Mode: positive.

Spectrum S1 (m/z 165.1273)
strong (>30%): 67.055 [C5H7+ loss of C6H10O] 79.055 [C6H7+ loss of C5H10O] 81.070 [C6H9+ loss of C5H8O] 91.055 [C7H7+ loss of C4H10O] 93.070 [C7H9+ loss of C4H8O] 105.070 [C8H9+ loss of C3H8O] 119.086 [C9H11+ loss of C2H6O] 121.101 [C9H13+ loss of C2H4O] 147.117 [C11H15+ loss of H2O] 165.127 [C11H17O+ precursor]
medium (5-30%): 55.055 [C4H7+] 57.034 [C3H5O+] 69.034 [C4H5O+ loss of C7H12] 69.071 [C5H9+ loss of C6H8O] 83.050 [C5H7O+ loss of C6H10] 95.049 [C6H7O+ loss of C5H10] 95.086 [C7H11+ loss of C4H6O] 97.065 [C6H9O+ loss of C5H8] 107.086 [C8H11+ loss of C3H6O] 109.065 [C7H9O+ loss of C4H8] 109.101 [C8H13+ loss of C3H4O] 119.019 119.049 122.073 123.081 [C8H11O+ loss of C3H6] 123.117 [C9H15+ loss of C2H2O] 137.096 [C9H13O+ loss of C2H4] 147.044
ID: Likely formula C11H16O ([M+H]+, ion C11H17O+). Likely class: Organooxygen compounds. CE 27.5.
Possible structures for C11H16O [M+H]+ (probability): 10% bicyclo[5.3.1]undec-7-en-2-one, O=C1CCCCC2=CCCC1C2 | 90% not listed

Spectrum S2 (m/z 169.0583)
strong (>30%): 151.048 [C5H8N2NaO2+ loss of H2O]
medium (5-30%): 72.082 [C4H10N+ loss of CNNaO3] 119.019 124.037 [C4H7NNaO2+ loss of CH3NO] 134.060 145.034 152.032 [C5H7NNaO3+ loss of NH3] 152.071
weak (<5%): 97.029 124.087 137.029 163.047 169.059 [C5H10N2NaO3+ precursor]
ID: Best structure, with high confidence: Glutamine, NC(=O)CCC(N)C(=O)O (C5H10N2O3, [M+Na]+). Likely class: Carboxylic acids and derivatives. CE 27.5.
Possible structures for C5H10N2O3 [M+Na]+ (probability): 90% Glutamine, NC(=O)CCC(N)C(=O)O | 10% not listed

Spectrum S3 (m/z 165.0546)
strong (>30%): 119.049 [C8H7O+ loss of CH2O2] 147.044 [C9H7O2+ loss of H2O]
medium (5-30%): 91.055 [C7H7+ loss of C2H2O3]
weak (<5%): 95.050 [C6H7O+ loss of C3H2O2] 119.019 120.081 123.044 [C7H7O2+ loss of C2H2O] 142.035 148.047 165.055 [C9H9O3+ precursor]
ID: C9H8O3, seen as [M+H]+. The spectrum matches p-coumaric acid, O=C(O)C=Cc1ccc(O)cc1 (MSI level 2). Alternative with the same formula: 3-hydroxycinnamic acid (O=C(O)C=Cc1cccc(O)c1). Class: Phenylpropanoids and polyketides / Cinnamic acids and derivatives. CE 27.5.

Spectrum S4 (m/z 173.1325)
strong (>30%): 55.055 [C4H7+] 83.050 111.044 131.086 [C10H11+ loss of C3H6] 145.101 [C11H13+ loss of C2H4] 158.109 [C12H14+•] 173.132 [C13H17+ precursor]
medium (5-30%): 59.050 67.055 [C5H7+] 72.938 81.070 [C6H9+ loss of C7H8] 90.948 91.055 [C7H7+ loss of C6H10] 101.060 105.070 [C8H9+ loss of C5H8] 113.060 115.055 [C9H7+ loss of C4H10] 117.070 [C9H9+ loss of C4H8] 119.086 [C9H11+ loss of C4H6] 127.075 129.055 129.070 [C10H9+ loss of C3H8] 143.085 [C11H11+ loss of C2H6] 144.093 [C11H12+•] 145.065 145.084 150.969 155.070
ID: Composition C13H17+; not identified further. CE 27.5.
Possible structures (probability): 19% 1,1,6-Trimethyl-1,2-dihydronaphthalene, Cc1ccc2c(c1)C=CCC2(C)C as [M+H]+ | 9% 4,6,7-trimethyl-1,2,3,4-tetrahydronaphthalen-1-ol, Cc1cc2c(cc1C)C(O)CCC2C as [M+H-H2O]+ | 5% 2,2,4,7-tetramethyl-1,3-dihydroinden-1-ol, Cc1ccc(C)c2c1CC(C)(C)C2O as [M+H-H2O]+ | 67% not listed

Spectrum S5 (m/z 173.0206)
strong (>30%): 98.985 [H4O4P+ loss of C3H6O2]
medium (5-30%): 55.055 83.050 101.060 111.044 129.055 155.070
weak (<5%): 57.034 59.050 75.045 103.033 116.995 [H6O5P+ loss of C3H4O] 131.085 145.065 145.101
ID: Likely formula C3H9O6P ([M+H]+, ion C3H10O6P+). CE 27.5.
Possible structures for C3H9O6P [M+H]+ (probability): 17% Glycerol 3-phosphate, O=P(O)(O)OCC(O)CO | 8% Glycerol 2-phosphate, O=P(O)(O)OC(CO)CO | 4% 1,1-dihydroxypropan-2-yl dihydrogen phosphate, CC(OP(=O)(O)O)C(O)O | 4% 1,2-dihydroxypropyl dihydrogen phosphate, CC(O)C(O)OP(=O)(O)O | 67% not listed

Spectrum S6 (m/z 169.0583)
strong (>30%): 151.048 [C5H8N2NaO2+ loss of H2O]
medium (5-30%): 72.082 [C4H10N+ loss of CNNaO3] 119.019 124.037 [C4H7NNaO2+ loss of CH3NO] 134.060 145.034 152.032 [C5H7NNaO3+ loss of NH3] 152.071
weak (<5%): 97.029 124.087 137.029 163.047 169.059 [C5H10N2NaO3+ precursor]
ID: Best structure, with high confidence: Glutamine, NC(=O)CCC(N)C(=O)O (C5H10N2O3, [M+Na]+). Likely class: Carboxylic acids and derivatives. CE 27.5.
Possible structures for C5H10N2O3 [M+Na]+ (probability): 90% Glutamine, NC(=O)CCC(N)C(=O)O | 10% not listed

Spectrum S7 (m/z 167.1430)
strong (>30%): 55.055 [C4H7+] 79.055 [C6H7+ loss of C5H12O] 81.070 [C6H9+ loss of C5H10O] 83.050 [C5H7O+ loss of C6H12] 83.086 [C6H11+ loss of C5H8O] 93.070 [C7H9+ loss of C4H10O] 107.086 [C8H11+ loss of C3H8O] 121.101 [C9H13+ loss of C2H6O] 123.044 167.143 [C11H19O+ precursor]
medium (5-30%): 59.050 [C3H7O+] 67.055 [C5H7+] 69.034 [C4H5O+ loss of C7H14] 69.071 [C5H9+ loss of C6H10O] 78.047 [C6H6+•] 91.055 [C7H7+ loss of C4H12O] 95.050 [C6H7O+ loss of C5H12] 95.086 [C7H11+ loss of C4H8O] 97.065 [C6H9O+ loss of C5H10] 105.070 [C8H9+ loss of C3H10O] 109.101 [C8H13+ loss of C3H6O] 111.081 [C7H11O+ loss of C4H8] 123.080 [C8H11O+ loss of C3H8] 123.117 [C9H15+ loss of C2H4O] 124.052 125.096 [C8H13O+ loss of C3H6] 139.112 [C9H15O+ loss of C2H4] 149.096
ID: Likely formula C11H18O ([M+H]+, ion C11H19O+). CE 27.5.

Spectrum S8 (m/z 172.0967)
strong (>30%): 86.097 [C5H12N+ loss of C3H2O3] 112.040 [C5H6NO2+ loss of C3H8O]
medium (5-30%): 55.055 [C4H7+] 69.071 [C5H9+] 70.029 [C3H4NO+] 83.050 [C5H7O+ loss of C3H7NO2] 84.081 [C5H10N+ loss of C3H4O3] 87.008 [C3H3O3+ loss of C5H11N] 98.024 [C4H4NO2+ loss of C4H10O] 101.060 [C5H9O2+ loss of C3H5NO] 104.035 [C3H6NO3+ loss of C5H8] 111.044 [C6H7O2+ loss of C2H7NO] 112.076 [C6H10NO+ loss of C2H4O2] 116.034 [C4H6NO3+ loss of C4H8] 126.092 [C7H12NO+ loss of CH2O2] 129.055 [C6H9O3+ loss of C2H5N] 155.070 [C8H11O3+ loss of NH3] 172.097 [C8H14NO3+ precursor]
weak (<5%): 57.071 59.050 67.055 70.066 72.938 90.948 94.066 131.086 154.086
ID: Likely formula C8H13NO3 ([M+H]+, ion C8H14NO3+). CE 27.5.

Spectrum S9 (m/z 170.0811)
strong (>30%): 70.066 [C4H8N+] 96.081 [C6H10N+ loss of C2H2O3] 124.076 [C7H10NO+ loss of CH2O2] 142.086 [C7H12NO2+ loss of CO] 170.081 [C8H12NO3+ precursor]
medium (5-30%): 56.050 [C3H6N+] 69.034 [C4H5O+] 79.055 [C6H7+ loss of C2H5NO3] 106.065 [C7H8N+ loss of CH2O2 + H2O] 114.092 [C6H12NO+ loss of C2O2]
weak (<5%): 68.050 [C4H6N+] 71.050 72.938 80.050 82.029 84.045 86.061 87.045 93.058 94.065 96.045 108.081 [C7H10N+ loss of CH2O3] 114.055 124.112 125.085 147.969 152.070 [C8H10NO2+ loss of H2O] 165.980
ID: Composition C8H12NO3+; not identified further. CE 27.5.
Possible structures for C8H11NO3 [M+H]+ (probability): 13% CC1OC(=O)C2CCCN2C1=O | 87% not listed

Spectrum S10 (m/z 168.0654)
strong (>30%): 69.071 [C5H9+ loss of C3HNO3] 140.070 [C7H10NO2+ loss of CO]
medium (5-30%): 67.055 [C5H7+] 70.066 [C4H8N+ loss of C4H2O3] 95.050 [C6H7O+ loss of C2H3NO2] 97.065 [C6H9O+ loss of C2HNO2] 109.029 [C6H5O2+ loss of C2H5NO] 109.076 112.076 [C6H10NO+ loss of C2O2] 141.055 [C7H9O3+ loss of HCN] 150.055 [C8H8NO2+ loss of H2O] 152.071 168.065 [C8H10NO3+ precursor]
weak (<5%): 67.925 68.050 79.055 81.034 [C5H5O+ loss of C3H5NO2] 82.066 82.948 94.066 [C6H8N+ loss of C2H2O3] 111.092 122.060 [C7H8NO+ loss of CH2O2] 123.044 [C7H7O2+ loss of CH3NO] 123.974 126.031 126.055 134.060 162.957
ID: Composition C8H10NO3+; not identified further. CE 27.5.

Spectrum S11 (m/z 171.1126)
strong (>30%): 125.107 [C7H13N2+ loss of CH2O2] 171.113 [C8H15N2O2+ precursor]
medium (5-30%): 81.070 [C6H9+ loss of C2H6N2O2] 82.066 [C5H8N+ loss of C3H7NO2] 84.081 [C5H10N+ loss of C3H5NO2] 96.081 [C6H10N+ loss of C2H5NO2] 98.097 [C6H12N+ loss of C2H3NO2] 108.081 [C7H10N+ loss of CH5NO2]
weak (<5%): 68.050 72.081 79.055 83.061 [C4H7N2+ loss of C4H8O2] 126.091 126.111
ID: Composition C8H15N2O2+; not identified further. Likely class: Carboxylic acids and derivatives. CE 27.5.

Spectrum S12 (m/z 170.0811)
strong (>30%): 134.060 [C8H8NO+ loss of 2 H2O] 152.070 [C8H10NO2+ loss of H2O] 170.081 [C8H12NO3+ precursor]
medium (5-30%): 56.966 70.066 [C4H8N+] 72.081 [C4H10N+ loss of C4H2O3] 72.938 96.081 [C6H10N+ loss of C2H2O3] 110.072 119.019 124.076 [C7H10NO+ loss of CH2O2] 125.107 136.062 142.086 [C7H12NO2+ loss of CO] 147.969 153.074 157.013 165.980
weak (<5%): 56.050 [C3H6N+] 79.055 [C6H7+ loss of C2H5NO3] 106.065 [C7H8N+ loss of CH2O2 + H2O] 107.050 [C7H7O+ loss of CH5NO2] 124.087 139.003 146.961 146.973 146.996 164.984
ID: Likely formula C8H11NO3 ([M+H]+, ion C8H12NO3+). CE 27.5.
Possible structures for C8H11NO3 [M+H]+ (probability): 26% pyridoxine, Cc1ncc(CO)c(CO)c1O | 6% 2,5-bis(hydroxymethyl)-4-methylpyridin-3-ol, Cc1c(CO)cnc(CO)c1O | 68% not listed

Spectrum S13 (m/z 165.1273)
strong (>30%): 67.055 [C5H7+ loss of C6H10O] 79.055 [C6H7+ loss of C5H10O] 81.071 [C6H9+ loss of C5H8O] 91.055 [C7H7+ loss of C4H10O] 93.070 [C7H9+ loss of C4H8O] 105.070 [C8H9+ loss of C3H8O] 119.086 [C9H11+ loss of C2H6O] 121.101 [C9H13+ loss of C2H4O] 147.117 [C11H15+ loss of H2O] 165.127 [C11H17O+ precursor]
medium (5-30%): 55.019 [C3H3O+] 55.055 [C4H7+] 57.034 [C3H5O+] 69.071 [C5H9+ loss of C6H8O] 83.050 [C5H7O+ loss of C6H10] 95.050 [C6H7O+ loss of C5H10] 95.086 [C7H11+ loss of C4H6O] 97.065 [C6H9O+ loss of C5H8] 107.086 [C8H11+ loss of C3H6O] 109.065 [C7H9O+ loss of C4H8] 109.101 [C8H13+ loss of C3H4O] 119.019 119.049 123.081 [C8H11O+ loss of C3H6] 123.117 [C9H15+ loss of C2H2O] 137.096 [C9H13O+ loss of C2H4] 142.035 147.044
ID: Composition C11H17O+; not identified further. Likely class: Organooxygen compounds. CE 27.5.

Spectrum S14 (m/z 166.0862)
strong (>30%): 120.081 [C8H10N+ loss of CH2O2]
medium (5-30%): 103.055 [C8H7+ loss of CH5NO2]
weak (<5%): 93.070 [C7H9+ loss of C2H3NO2] 107.049 [C7H7O+ loss of C2H5NO] 121.084 131.049 [C9H7O+ loss of H2O + NH3]
ID: [M+H]+ of Phenylalanine (C9H11NO2); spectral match. NC(Cc1ccccc1)C(=O)O A positional isomer or stereoisomer could give the same spectrum. Class: Organic acids and derivatives > Carboxylic acids and derivatives. CE 27.5.

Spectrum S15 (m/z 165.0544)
strong (>30%): 109.065 [C7H9O+ loss of C2O2] 137.060 [C8H9O2+ loss of CO] 165.055 [C9H9O3+ precursor]
medium (5-30%): 65.039 [C5H5+] 79.055 [C6H7+ loss of C3H2O3] 81.070 [C6H9+ loss of C3O3] 83.013 [C4H3O2+ loss of C5H6O] 91.055 [C7H7+ loss of C2H2O3] 119.049 [C8H7O+ loss of CH2O2] 147.044 [C9H7O2+ loss of H2O]
weak (<5%): 53.039 [C4H5+] 55.019 [C3H3O+] 81.034 81.045 83.061 95.050 [C6H7O+ loss of C3H2O2] 97.076 107.061 110.069 119.020 122.071 123.080 124.087 127.039 142.035
ID: Composition C9H9O3+; not identified further. CE 27.5.

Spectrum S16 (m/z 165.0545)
strong (>30%): 119.049 [C8H7O+ loss of CH2O2] 147.044 [C9H7O2+ loss of H2O]
medium (5-30%): 91.055 [C7H7+ loss of C2H2O3] 119.019 123.044 [C7H7O2+ loss of C2H2O] 142.035
weak (<5%): 95.050 [C6H7O+ loss of C3H2O2] 120.081 137.030 148.047 160.045 165.055 [C9H9O3+ precursor]
ID: C9H8O3, seen as [M+H]+. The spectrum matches p-coumaric acid, O=C(O)C=Cc1ccc(O)cc1 (MSI level 2). The spectrum does not separate it from 3-hydroxycinnamic acid (O=C(O)C=Cc1cccc(O)c1). Compound class: Phenylpropanoids and polyketides > Cinnamic acids and derivatives. CE 27.5.

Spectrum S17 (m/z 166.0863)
strong (>30%): 120.081 [C8H10N+ loss of CH2O2]
medium (5-30%): 103.055 [C8H7+ loss of CH5NO2]
weak (<5%): 93.070 [C7H9+ loss of C2H3NO2] 107.049 [C7H7O+ loss of C2H5NO] 121.084 131.049 [C9H7O+ loss of H2O + NH3]
ID: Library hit: Phenylalanine; C9H11NO2; [M+H]+; NC(Cc1ccccc1)C(=O)O. Belongs to Organic acids and derivatives / Carboxylic acids and derivatives. CE 27.5.

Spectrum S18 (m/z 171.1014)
strong (>30%): 55.055 [C4H7+] 83.086 [C6H11+ loss of C3H4O3] 97.102 [C7H13+ loss of C2H2O3]
medium (5-30%): 55.019 [C3H3O+] 67.055 [C5H7+] 69.034 [C4H5O+] 69.071 [C5H9+] 72.045 79.055 [C6H7+ loss of C3H8O3] 81.070 [C6H9+ loss of C3H6O3] 83.050 [C5H7O+ loss of C4H8O2] 89.071 107.086 [C8H11+ loss of CH2O2 + H2O] 125.096 [C8H13O+ loss of CH2O2] 143.085
weak (<5%): 53.039 59.050 91.055 93.070 126.091 128.062 129.070 156.094
ID: Composition C9H15O3+; not identified further. Likely class: Lactones. CE 27.5.

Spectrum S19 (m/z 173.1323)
strong (>30%): 131.086 [C10H11+ loss of C3H6] 173.133 [C13H17+ precursor]
medium (5-30%): 55.055 [C4H7+] 83.050 91.055 [C7H7+ loss of C6H10] 101.060 105.070 [C8H9+ loss of C5H8] 111.044 117.070 [C9H9+ loss of C4H8] 129.055 129.070 [C10H9+ loss of C3H8] 145.101 [C11H13+ loss of C2H4] 155.070
weak (<5%): 59.050 67.055 [C5H7+] 76.022 79.055 81.071 93.070 103.033 115.054 116.063 119.086 [C9H11+ loss of C4H6] 130.078 132.089 144.093 145.065 158.109
ID: Composition C13H17+; not identified further. CE 27.5.

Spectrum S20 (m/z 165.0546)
strong (>30%): 91.055 [C7H7+ loss of C2H2O3] 119.049 [C8H7O+ loss of CH2O2] 147.044 [C9H7O2+ loss of H2O]
medium (5-30%): 119.019 120.081 142.035 165.055 [C9H9O3+ precursor]
weak (<5%): 65.039 68.050 70.066 81.070 83.061 95.050 [C6H7O+ loss of C3H2O2] 109.065 109.076 119.085 122.071 123.044 [C7H7O2+ loss of C2H2O] 124.087 137.030 137.059 [C8H9O2+ loss of CO] 148.048 148.087 160.046
ID: Composition C9H9O3+; not identified further. Likely class: Cinnamic acids and derivatives. CE 27.5.

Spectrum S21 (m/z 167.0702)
strong (>30%): 139.075 [C8H11O2+ loss of CO] 167.070 [C9H11O3+ precursor]
medium (5-30%): 78.047 [C6H6+•] 79.055 [C6H7+ loss of C3H4O3] 81.070 [C6H9+ loss of C3H2O3] 95.050 [C6H7O+ loss of C3H4O2] 109.029 [C6H5O2+ loss of C3H6O] 109.065 [C7H9O+ loss of C2H2O2] 111.081 [C7H11O+ loss of C2O2] 123.044 [C7H7O2+ loss of C2H4O] 124.052 [C7H8O2+•]
weak (<5%): 53.039 [C4H5+] 67.055 [C5H7+] 81.034 [C5H5O+ loss of C4H6O2] 91.055 [C7H7+ loss of C2H4O3] 93.070 [C7H9+ loss of C2H2O3] 96.057 97.065 [C6H9O+ loss of C3H2O2] 106.042 107.050 [C7H7O+ loss of C2H4O2] 107.086 121.017 121.065 [C8H9O+ loss of CH2O2] 121.101 144.032 149.024 151.039 [C8H7O3+ loss of CH4] 152.047
ID: Composition C9H11O3+; not identified further. Likely class: Benzene and substituted derivatives. CE 27.5.

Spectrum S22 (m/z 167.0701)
strong (>30%): 123.044 [C7H7O2+ loss of C2H4O] 167.070 [C9H11O3+ precursor]
medium (5-30%): 78.047 [C6H6+•] 79.055 [C6H7+ loss of C3H4O3] 106.042 [C7H6O+•] 109.029 [C6H5O2+ loss of C3H6O] 124.052 [C7H8O2+•] 151.039 [C8H7O3+ loss of CH4] 152.047 [C8H8O3+•]
weak (<5%): 53.039 [C4H5+] 65.039 [C5H5+] 67.055 [C5H7+] 81.034 [C5H5O+ loss of C4H6O2] 81.071 [C6H9+ loss of C3H2O3] 83.050 [C5H7O+ loss of C4H4O2] 91.055 [C7H7+ loss of C2H4O3] 93.071 [C7H9+ loss of C2H2O3] 95.050 [C6H7O+ loss of C3H4O2] 105.034 [C7H5O+ loss of C2H6O2] 107.050 [C7H7O+ loss of C2H4O2] 107.086 109.076 121.065 [C8H9O+ loss of CH2O2] 121.101 137.060 [C8H9O2+ loss of CH2O] 139.075 [C8H11O2+ loss of CO] 149.023 150.103
ID: Composition C9H11O3+; not identified further. CE 27.5.
Possible structures for C9H12O4 [M+H-H2O]+ (probability): 29% COc1cc(CO)cc(OC)c1O | 71% not listed

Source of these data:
Species named by the depositors: Passiflora edulis
Mass spectrometer: Q Exactive
Study: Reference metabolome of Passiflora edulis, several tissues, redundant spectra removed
